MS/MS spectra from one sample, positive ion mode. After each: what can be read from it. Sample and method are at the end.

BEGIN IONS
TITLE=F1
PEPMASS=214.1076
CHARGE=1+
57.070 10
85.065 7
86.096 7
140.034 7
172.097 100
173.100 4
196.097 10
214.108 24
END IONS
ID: C10H16NO4+; most likely C10H15NO4 as [M+H]+. No structure assigned. Eluted at 6.0 min.
Assigned peaks: 57.070 = C4H9+; 85.065 = C5H9O+; 86.096 = C5H12N+; 140.034 = C6H6NO3+ (loss of C4H10O); 172.097 = C8H14NO3+ (loss of C2H2O); 196.097 = C10H14NO3+ (loss of H2O); 214.108 = precursor

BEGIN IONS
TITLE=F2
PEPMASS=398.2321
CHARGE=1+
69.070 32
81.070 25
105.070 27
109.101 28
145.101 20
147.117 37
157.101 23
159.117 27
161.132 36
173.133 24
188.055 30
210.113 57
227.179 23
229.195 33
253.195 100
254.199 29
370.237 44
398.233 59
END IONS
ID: The ion is C24H32NO4+. Eluted at 6.0 min.
Assigned peaks: 69.070 = C5H9+; 81.070 = C6H9+; 105.070 = C8H9+; 109.101 = C8H13+; 145.101 = C11H13+; 147.117 = C11H15+; 157.101 = C12H13+; 159.117 = C12H15+; 161.132 = C12H17+; 173.133 = C13H17+; 210.113 = C11H16NO3+; 227.179 = C17H23+; 229.195 = C17H25+; 253.195 = C19H25+; 370.237 = C23H32NO3+ (loss of CO); 398.233 = precursor

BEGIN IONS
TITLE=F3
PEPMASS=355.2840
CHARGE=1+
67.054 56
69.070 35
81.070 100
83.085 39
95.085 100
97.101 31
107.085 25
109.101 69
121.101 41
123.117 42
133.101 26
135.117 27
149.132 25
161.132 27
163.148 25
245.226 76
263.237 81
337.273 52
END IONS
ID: The ion is C21H39O4+. Eluted at 6.0 min.
Assigned peaks: 67.054 = C5H7+; 69.070 = C5H9+; 81.070 = C6H9+; 83.085 = C6H11+; 95.085 = C7H11+; 97.101 = C7H13+; 107.085 = C8H11+; 109.101 = C8H13+; 123.117 = C9H15+; 133.101 = C10H13+; 135.117 = C10H15+; 149.132 = C11H17+; 161.132 = C12H17+; 163.148 = C12H19+; 245.226 = C18H29+; 263.237 = C18H31O+ (loss of C3H8O3); 337.273 = C21H37O3+ (loss of H2O)

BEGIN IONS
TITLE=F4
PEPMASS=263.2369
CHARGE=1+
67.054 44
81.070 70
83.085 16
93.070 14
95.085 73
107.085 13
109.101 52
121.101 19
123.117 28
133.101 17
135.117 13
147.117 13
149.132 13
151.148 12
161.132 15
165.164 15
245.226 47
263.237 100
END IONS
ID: The ion is C18H31O+. Eluted at 6.0 min.
Assigned peaks: 67.054 = C5H7+; 81.070 = C6H9+; 83.085 = C6H11+; 93.070 = C7H9+; 95.085 = C7H11+; 107.085 = C8H11+; 109.101 = C8H13+; 123.117 = C9H15+; 133.101 = C10H13+; 135.117 = C10H15+; 147.117 = C11H15+; 149.132 = C11H17+; 151.148 = C11H19+; 161.132 = C12H17+; 165.164 = C12H21+ (loss of C6H10O); 245.226 = C18H29+ (loss of H2O); 263.237 = precursor

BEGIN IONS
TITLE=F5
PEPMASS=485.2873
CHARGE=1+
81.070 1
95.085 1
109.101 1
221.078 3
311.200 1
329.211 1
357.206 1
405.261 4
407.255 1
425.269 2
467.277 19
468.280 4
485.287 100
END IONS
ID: C27H42NaO6+; most likely C27H42O6 as [M+Na]+. No structure assigned. Eluted at 6.0 min.
Structure candidates for C27H42O6 [M+Na]+, most likely first: 0.15 3-dehydroecdysone, CC(C(O)CCC(C)(C)O)C1CCC2(O)C3=CC(=O)C4CC(=O)C(O)CC4(C)C3CCC12C; 0.07 Podecdysone B, CC(C)(O)CCC(O)C(C)(O)C1CC=C2C3=C(CCC21C)C1(C)CC(O)C(O)CC1C(=O)C3; 0.06 shidasterone, CC1(C)CCC(C(C)(O)C2CCC3(O)C4=CC(=O)C5CC(O)C(O)CC5(C)C4CCC23C)O1; 0.72 other
Assigned peaks: 81.070 = C6H9+; 95.085 = C7H11+; 109.101 = C8H13+; 221.078 = C10H14NaO4+; 311.200 = C21H27O2+; 329.211 = C21H29O3+; 357.206 = C22H29O4+; 405.261 = C22H38NaO5+ (loss of C5H4O); 407.255 = C25H36NaO3+ (loss of C2H6O3); 425.269 = C27H37O4+ (loss of H5NaO2); 467.277 = C27H40NaO5+ (loss of H2O); 485.287 = precursor

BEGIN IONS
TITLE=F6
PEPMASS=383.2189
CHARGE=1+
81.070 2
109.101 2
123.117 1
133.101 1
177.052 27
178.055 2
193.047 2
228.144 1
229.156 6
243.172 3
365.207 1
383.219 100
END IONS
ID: C22H32NaO4+; most likely C22H32O4 as [M+Na]+. No structure assigned. Eluted at 6.0 min.
Assigned peaks: 81.070 = C6H9+; 109.101 = C8H13+; 123.117 = C9H15+; 133.101 = C10H13+; 177.052 = C8H10NaO3+; 193.047 = C8H10NaO4+; 229.156 = C14H22NaO+; 243.172 = C15H24NaO+; 383.219 = precursor

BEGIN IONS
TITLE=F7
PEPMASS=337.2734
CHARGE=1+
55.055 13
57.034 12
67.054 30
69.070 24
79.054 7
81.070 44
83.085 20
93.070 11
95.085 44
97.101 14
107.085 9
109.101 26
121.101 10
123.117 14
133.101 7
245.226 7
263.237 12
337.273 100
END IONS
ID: The ion is C21H37O3+. Eluted at 6.0 min.
Assigned peaks: 55.055 = C4H7+; 57.034 = C3H5O+; 67.054 = C5H7+; 69.070 = C5H9+; 79.054 = C6H7+; 81.070 = C6H9+; 83.085 = C6H11+; 93.070 = C7H9+; 95.085 = C7H11+; 97.101 = C7H13+; 107.085 = C8H11+; 109.101 = C8H13+; 123.117 = C9H15+; 133.101 = C10H13+; 245.226 = C18H29+ (loss of C3H8O3); 263.237 = C18H31O+ (loss of C3H6O2); 337.273 = precursor

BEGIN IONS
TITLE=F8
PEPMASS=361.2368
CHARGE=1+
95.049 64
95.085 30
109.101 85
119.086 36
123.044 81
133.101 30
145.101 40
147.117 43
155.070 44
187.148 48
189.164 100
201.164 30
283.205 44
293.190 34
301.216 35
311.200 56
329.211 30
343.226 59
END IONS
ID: C22H33O4+; most likely C22H32O4 as [M+H]+. No structure assigned. Class: Prenol lipids. Eluted at 6.0 min.
Assigned peaks: 95.049 = C6H7O+; 95.085 = C7H11+; 109.101 = C8H13+; 119.086 = C9H11+; 123.044 = C7H7O2+; 133.101 = C10H13+; 145.101 = C11H13+; 147.117 = C11H15+; 155.070 = C8H11O3+; 187.148 = C14H19+; 189.164 = C14H21+; 201.164 = C15H21+; 283.205 = C20H27O+ (loss of C2H6O3); 293.190 = C21H25O+ (loss of CH8O3); 301.216 = C20H29O2+ (loss of C2H4O2); 311.200 = C21H27O2+ (loss of CH6O2); 329.211 = C21H29O3+ (loss of CH4O); 343.226 = C22H31O3+ (loss of H2O)

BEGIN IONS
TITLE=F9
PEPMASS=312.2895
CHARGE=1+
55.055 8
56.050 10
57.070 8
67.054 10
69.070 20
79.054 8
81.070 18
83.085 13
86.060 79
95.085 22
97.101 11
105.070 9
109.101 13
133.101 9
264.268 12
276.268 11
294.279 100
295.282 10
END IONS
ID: The ion is C19H38NO2+. Eluted at 6.1 min.
Assigned peaks: 55.055 = C4H7+; 56.050 = C3H6N+; 57.070 = C4H9+; 67.054 = C5H7+; 69.070 = C5H9+; 79.054 = C6H7+; 81.070 = C6H9+; 83.085 = C6H11+; 86.060 = C4H8NO+; 95.085 = C7H11+; 97.101 = C7H13+; 105.070 = C8H9+; 109.101 = C8H13+; 133.101 = C10H13+; 264.268 = C18H34N+ (loss of CH4O2); 276.268 = C19H34N+ (loss of 2 H2O); 294.279 = C19H36NO+ (loss of H2O)

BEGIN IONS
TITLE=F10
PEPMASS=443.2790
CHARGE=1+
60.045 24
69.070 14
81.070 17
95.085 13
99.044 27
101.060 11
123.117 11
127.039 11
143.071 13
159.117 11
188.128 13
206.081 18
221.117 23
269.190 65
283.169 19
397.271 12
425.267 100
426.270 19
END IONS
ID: The ion is C27H39O5+. Eluted at 6.1 min.
Assigned peaks: 69.070 = C5H9+; 81.070 = C6H9+; 95.085 = C7H11+; 99.044 = C5H7O2+; 101.060 = C5H9O2+; 123.117 = C9H15+; 127.039 = C6H7O3+; 143.071 = C7H11O3+; 159.117 = C12H15+; 221.117 = C13H17O3+; 269.190 = C19H25O+; 283.169 = C19H23O2+; 425.267 = C27H37O4+ (loss of H2O)

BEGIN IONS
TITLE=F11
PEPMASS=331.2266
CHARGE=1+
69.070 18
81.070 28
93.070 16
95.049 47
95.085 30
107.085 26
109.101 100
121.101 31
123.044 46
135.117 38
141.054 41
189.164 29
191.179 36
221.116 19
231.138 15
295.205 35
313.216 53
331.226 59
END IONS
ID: The ion is C21H31O3+. Class: Prenol lipids. Eluted at 6.1 min.
Assigned peaks: 69.070 = C5H9+; 81.070 = C6H9+; 93.070 = C7H9+; 95.049 = C6H7O+; 95.085 = C7H11+; 107.085 = C8H11+; 109.101 = C8H13+; 123.044 = C7H7O2+; 135.117 = C10H15+; 141.054 = C7H9O3+; 189.164 = C14H21+; 191.179 = C14H23+; 221.116 = C13H17O3+; 231.138 = C15H19O2+; 295.205 = C21H27O+ (loss of 2 H2O); 313.216 = C21H29O2+ (loss of H2O); 331.226 = precursor

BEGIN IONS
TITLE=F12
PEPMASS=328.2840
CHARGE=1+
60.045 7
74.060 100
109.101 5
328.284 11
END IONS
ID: Level 3: related to the [M+H]+ ion of 3-hydroxyhexadecanoyl serine, CCCCCCCCCCCCCC(O)CC(=O)NC(CO)C(=O)O, with -O2 (-31.9898 Da). Formula C19H37NO3, [M+H]+. Treat the relationship as a lead only. Eluted at 6.1 min.
Assigned peaks: 60.045 = C2H6NO+; 74.060 = C3H8NO+; 109.101 = C8H13+; 328.284 = precursor

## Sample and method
Sample origin: Alternaria
Instrument: Q Exactive
Preparation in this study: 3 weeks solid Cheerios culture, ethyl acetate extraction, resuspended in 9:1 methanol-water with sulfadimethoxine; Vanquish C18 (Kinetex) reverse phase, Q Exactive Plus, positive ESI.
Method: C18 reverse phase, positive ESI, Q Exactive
Material: fungal culture extract
Time: 3 weeks
Extract: ethyl acetate
Title: Chemical and Genetic Fungal Diversity
Repository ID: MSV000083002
